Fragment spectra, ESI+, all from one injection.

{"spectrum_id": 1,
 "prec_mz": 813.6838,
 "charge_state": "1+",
 "peaks": {"184.0733": [100.00, "C5H15NO4P+"],"207.9983": 2.27,"813.6827": [1.89, "C47H94N2O6P+ precursor"],"185.0771": 1.22}}
ID: Ion C47H94N2O6P+, likely [M+H]+ of C47H93N2O6P; structure open. Likely class: Sphingolipids. Estimated probability 0.97. Eluted at 8.8 min. CE 23.

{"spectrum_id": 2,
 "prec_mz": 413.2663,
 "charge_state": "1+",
 "peaks": {"413.2659": [100.00, "C24H38NaO4+ precursor"],"301.1408": [9.47, "C16H22NaO4+ loss of C8H16"],"189.0159": [1.10, "C8H6NaO4+"],"90.9767": 0.58}}
ID: The ion is C24H38NaO4+. Likely class: Benzene and substituted derivatives. Estimated probability 0.95. Eluted at 21.9 min. CE 23.
Candidates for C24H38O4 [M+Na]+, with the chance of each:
- Dioctyl Phthalate, CCCCCCCCOC(=O)c1ccccc1C(=O)OCCCCCCCC: 0.30
- Diisooctyl phthalate, CC(C)CCCCCOC(=O)c1ccccc1C(=O)OCCCCCC(C)C: 0.17
- CCCCCCC(C)OC(=O)c1ccccc1C(=O)OC(C)CCCCCC: 0.05
- not listed: 0.48

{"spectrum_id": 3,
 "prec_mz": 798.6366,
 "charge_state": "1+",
 "peaks": {"184.0732": [100.00, "C5H15NO4P+"],"798.6340": [23.68, "C46H89NO7P+ precursor"],"657.5811": 1.89,"185.0769": 1.57,"86.0963": 1.28}}
ID: Ion C46H89NO7P+, likely [M+H]+ of C46H88NO7P; structure open. Likely class: Glycerophospholipids. Estimated probability 0.99. Eluted at 8.6 min. CE 23.

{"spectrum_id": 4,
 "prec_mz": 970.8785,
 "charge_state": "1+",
 "peaks": {"102.1276": 100.00,"903.7438": 31.54,"609.5618": [15.65, "C42H73O2+"],"441.3129": 14.88,"509.9015": 14.33}}
ID: The ion is C62H116NO6+. Likely class: Glycerolipids. Estimated probability 0.99. Eluted at 12.0 min. CE 23.

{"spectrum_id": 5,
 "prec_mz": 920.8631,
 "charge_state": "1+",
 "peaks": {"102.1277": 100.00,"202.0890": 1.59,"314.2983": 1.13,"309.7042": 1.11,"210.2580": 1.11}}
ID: The ion is C58H114NO6+. Likely class: Glycerolipids. Estimated probability 0.97. Eluted at 12.0 min. CE 23.

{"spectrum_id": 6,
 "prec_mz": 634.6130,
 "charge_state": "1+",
 "peaks": {"264.2687": [100.00, "C18H34N+"],"265.2720": 55.13,"616.6039": [43.29, "C41H78NO2+ loss of H2O"],"250.2529": [36.94, "C17H32N+"],"228.9659": 29.64,"468.2883": 18.92,"337.1588": 17.43,"72.0405": 17.32}}
ID: Lipid Cer 41:2;O2 (C41H79NO3, [M+H]+); chains and positions are not fixed. Estimated probability 0.93. Eluted at 8.7 min. CE 23.

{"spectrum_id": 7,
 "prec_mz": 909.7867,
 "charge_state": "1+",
 "peaks": {"909.7866": [100.00, "C57H106NaO6+ precursor"],"627.5313": [2.75, "C39H72NaO4+"],"625.5159": [1.70, "C39H70NaO4+"],"605.5506": [0.58, "C39H73O4+"]}}
ID: Ion C57H106NaO6+, likely [M+Na]+ of C57H106O6; structure open. Likely class: Glycerolipids. Estimated probability 0.96. Eluted at 12.7 min. CE 23.

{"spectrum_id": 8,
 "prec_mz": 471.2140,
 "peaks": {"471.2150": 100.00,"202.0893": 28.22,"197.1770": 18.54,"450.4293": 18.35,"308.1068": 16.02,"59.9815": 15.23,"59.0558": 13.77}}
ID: Not annotated. Eluted at 24.6 min. CE 23.

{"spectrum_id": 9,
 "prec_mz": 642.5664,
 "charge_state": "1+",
 "peaks": {"453.3944": [100.00, "C28H53O4+ loss of C10H23NO2"],"481.4261": [86.82, "C30H57O4+ loss of C8H19NO2"],"191.1063": [64.06, "C12H15O2+"],"202.0893": 44.97,"135.0807": [41.26, "C9H11O+"],"325.1804": 39.26,"228.9705": 34.99,"425.3615": [34.33, "C26H49O4+"],"475.2490": 29.86,"375.2259": 28.96,"71.1044": 26.27,"397.3330": 26.22,"133.0640": [25.02, "C9H9O+"],"134.1493": 23.84}}
ID: Tentative composition C38H76NO6+. Eluted at 21.8 min. CE 23.

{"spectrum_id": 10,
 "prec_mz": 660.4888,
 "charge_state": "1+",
 "peaks": {"89.0598": [100.00, "C4H9O2+"],"133.0860": [78.52, "C6H13O3+"],"177.1120": [49.07, "C8H17O4+"],"643.4625": [40.67, "C32H67O12+ loss of NH3"],"660.4902": [32.25, "C32H70NO12+ precursor"],"281.9854": 23.21,"269.7437": 21.15,"168.0645": [20.50, "C8H10NO3+"],"229.2157": [19.79, "C14H29O2+"],"139.1366": 19.38,"218.7828": 19.21,"210.8504": 18.47,"85.1013": [17.82, "C6H13+"],"373.0703": 17.72}}
ID: The ion is C32H70NO12+. Likely class: Organooxygen compounds. Estimated probability 0.99. Eluted at 26.5 min. CE 23.

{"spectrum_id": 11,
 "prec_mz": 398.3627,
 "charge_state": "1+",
 "peaks": {"398.3632": [100.00, "C24H48NO3+ precursor"],"134.1174": [51.56, "C6H16NO2+"],"380.3520": [49.83, "C24H46NO2+ loss of H2O"],"116.1070": [38.75, "C6H14NO+"],"215.0002": 9.53,"144.8283": 9.47}}
ID: Ion C24H48NO3+, likely [M+H]+ of C24H47NO3; structure open. Likely class: Fatty Acyls. Estimated probability 0.88. Eluted at 27.5 min. CE 23.

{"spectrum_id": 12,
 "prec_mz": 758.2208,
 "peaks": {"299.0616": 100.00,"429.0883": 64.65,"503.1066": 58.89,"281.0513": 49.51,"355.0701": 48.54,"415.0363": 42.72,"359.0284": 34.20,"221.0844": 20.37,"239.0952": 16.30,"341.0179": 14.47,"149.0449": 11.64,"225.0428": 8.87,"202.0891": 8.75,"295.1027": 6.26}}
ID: No confident match or formula. Eluted at 17.3 min. CE 23.

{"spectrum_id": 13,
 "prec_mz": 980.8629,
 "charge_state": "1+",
 "peaks": {"102.1276": 100.00,"679.5643": [24.28, "C45H75O4+"],"681.5797": [23.22, "C45H77O4+"],"633.5803": [17.76, "C41H77O4+"],"629.5508": [15.09, "C41H73O4+"],"228.9588": 10.07,"655.5669": [9.61, "C43H75O4+"],"605.5489": [9.37, "C39H73O4+"],"657.5828": [9.09, "C43H77O4+"],"653.5519": [8.91, "C43H73O4+"],"299.0615": 8.73,"631.5663": [7.92, "C41H75O4+"],"707.5972": [7.62, "C47H79O4+"],"355.0713": 7.61}}
ID: The ion is C63H114NO6+. Likely class: Glycerolipids. Estimated probability 1.00. Eluted at 12.8 min. CE 23.

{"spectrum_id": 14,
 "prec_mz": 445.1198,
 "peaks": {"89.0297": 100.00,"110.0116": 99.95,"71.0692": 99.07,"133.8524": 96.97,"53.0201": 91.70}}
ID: Unknown. Eluted at 25.6 min. CE 23.

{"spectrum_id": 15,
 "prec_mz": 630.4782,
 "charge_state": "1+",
 "peaks": {"133.0858": [100.00, "C6H13O3+"],"89.0598": [83.98, "C4H9O2+"],"177.1119": [60.55, "C8H17O4+"],"613.4517": [41.99, "C31H65O11+ loss of NH3"],"88.9779": 35.60,"630.4823": [29.76, "C31H68NO11+ precursor"],"228.9620": 28.61,"85.1011": [24.44, "C6H13+"],"261.0840": 21.79,"107.0702": [20.76, "C4H11O3+"],"182.9559": 20.24,"166.1351": 18.95}}
ID: Ion C31H68NO11+, likely [M+NH4]+ of C31H64O11; structure open. Likely class: Organooxygen compounds. Estimated probability 0.92. Eluted at 26.6 min. CE 23.
Candidates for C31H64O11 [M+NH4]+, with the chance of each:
- CCCCCCCCCCCOCCOCCOCCOCCOCCOCCOCCOCCOCCOCCO: 0.51
- not listed: 0.49

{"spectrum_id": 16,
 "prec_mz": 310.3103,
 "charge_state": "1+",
 "peaks": {"310.3104": [100.00, "C20H40NO+ precursor"],"293.2845": [17.68, "C20H37O+ loss of NH3"],"275.2728": [7.14, "C20H35+ loss of H2O + NH3"],"98.9577": 4.54,"291.8265": 4.34,"149.1599": 4.21}}
ID: The ion is C20H40NO+. Estimated probability 0.99. Eluted at 27.3 min. CE 23.

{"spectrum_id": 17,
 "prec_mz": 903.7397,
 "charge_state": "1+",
 "peaks": {"903.7392": [100.00, "C57H100NaO6+ precursor"],"623.4998": [3.73, "C39H68NaO4+"],"621.4838": [2.59, "C39H66NaO4+"],"601.5172": 0.95,"599.5027": 0.65,"604.5377": 0.65,"603.5317": [0.61, "C37H72NaO4+"]}}
ID: Ion C57H100NaO6+, likely [M+Na]+ of C57H100O6; structure open. Estimated probability 0.93. Eluted at 11.7 min. CE 23.

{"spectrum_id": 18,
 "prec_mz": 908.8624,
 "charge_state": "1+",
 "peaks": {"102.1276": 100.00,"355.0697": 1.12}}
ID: The ion is C57H114NO6+. Likely class: Glycerolipids. Estimated probability 0.99. Eluted at 12.1 min. CE 23.

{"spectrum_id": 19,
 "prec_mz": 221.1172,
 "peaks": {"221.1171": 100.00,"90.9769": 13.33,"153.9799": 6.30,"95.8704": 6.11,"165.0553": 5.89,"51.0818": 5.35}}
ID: Unassigned. Eluted at 22.8 min. CE 23.

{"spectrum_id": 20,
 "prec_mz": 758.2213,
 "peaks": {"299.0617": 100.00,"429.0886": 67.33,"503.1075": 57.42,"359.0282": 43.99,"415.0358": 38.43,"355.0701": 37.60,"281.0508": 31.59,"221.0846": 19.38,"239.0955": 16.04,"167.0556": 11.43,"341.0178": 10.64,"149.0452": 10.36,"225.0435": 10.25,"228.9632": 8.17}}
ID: No confident match or formula. Eluted at 23.4 min. CE 23.

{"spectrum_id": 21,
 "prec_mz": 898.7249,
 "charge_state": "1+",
 "peaks": {"184.0733": [100.00, "C5H15NO4P+"],"898.7240": [29.57, "C52H101NO8P+ precursor"],"601.5176": 3.12,"599.5043": 1.59,"228.9688": 1.20}}
ID: Ion C52H101NO8P+, likely [M+H]+ of C52H100NO8P; structure open. Likely class: Glycerophospholipids. Estimated probability 0.97. Eluted at 9.8 min. CE 23.

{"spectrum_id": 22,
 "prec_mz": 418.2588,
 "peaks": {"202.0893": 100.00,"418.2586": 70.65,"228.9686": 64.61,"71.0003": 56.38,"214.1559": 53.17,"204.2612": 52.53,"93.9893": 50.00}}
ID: No confident match or formula. Eluted at 17.1 min. CE 23.

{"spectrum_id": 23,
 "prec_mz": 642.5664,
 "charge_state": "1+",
 "peaks": {"453.3940": [100.00, "C28H53O4+ loss of C10H23NO2"],"481.4254": [91.85, "C30H57O4+ loss of C8H19NO2"],"191.1066": [62.60, "C12H15O2+"],"135.0804": [56.69, "C9H11O+"],"325.1800": 37.01,"228.9662": 33.01,"528.7896": 27.98,"187.1297": 27.12,"89.9285": 25.98,"335.0276": 25.37,"235.8284": 25.07,"128.9654": 24.40}}
ID: Tentative composition C38H76NO6+. Eluted at 14.8 min. CE 23.

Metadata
Sample origin: Homo sapiens
MS platform: Thermo Orbitrap Exploris 240
Strain: HFF-hTERT fibroblasts
Treatment: mock infection
Material: cultured fibroblast cells
Time: 48 hours post infection
This injection: sample source: Primary human fibroblast cells (HFF); chromatography: Reversed phase; Phenomenex Kinetex C18 (100 x 2.1mm,2.6um)
Data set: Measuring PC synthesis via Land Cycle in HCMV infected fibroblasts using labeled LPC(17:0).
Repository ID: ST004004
